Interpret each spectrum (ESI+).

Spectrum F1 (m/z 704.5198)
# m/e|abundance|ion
704.5228|100.0|C38H75NO8P+ precursor
701.5598|61.0|
184.0733|52.0|C5H15NO4P+
469.3666|5.1|C24H54O6P+
599.5045|1.6|
699.3522|0.7|
Call: phosphatidylcholine; PC 30:1; C38H74NO8P; [M+H]+. RT = 5.4 min

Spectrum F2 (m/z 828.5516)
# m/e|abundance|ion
828.5521|100.0|C48H79NO8P+ precursor
616.1765|22.5|
804.5534|17.8|
184.0732|16.1|C5H15NO4P+
810.2059|16.0|
810.5217|14.5|C48H75O8P+•
625.5190|13.0|
810.6031|3.9|
769.4678|1.9|
645.4736|1.3|
669.4858|1.2|
557.1602|0.8|
339.2856|0.7|
644.4746|0.6|
Call: Level 3: PC 40:9 | C48H78NO8P | [M+H]+. RT = 5.5 min

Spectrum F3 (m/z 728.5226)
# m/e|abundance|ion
613.5176|100.0|
728.5195|83.1|C40H75NO8P+ precursor
184.0736|34.2|C5H15NO4P+
327.2907|12.3|C20H39O3+
451.3784|2.0|
185.0774|1.5|
409.3283|1.3|
710.5915|1.2|
203.1767|1.1|
613.4421|1.0|
Call: Composition C40H75NO8P+; not identified further. Class: Glycerophospholipids. RT = 5.6 min

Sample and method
Organism: Rattus norvegicus
Preparation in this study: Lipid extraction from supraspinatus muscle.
Run details: time: 60 days after surgery; health: rotator cuff tear; setting: right shoulder; material: supraspinatus muscle
Project: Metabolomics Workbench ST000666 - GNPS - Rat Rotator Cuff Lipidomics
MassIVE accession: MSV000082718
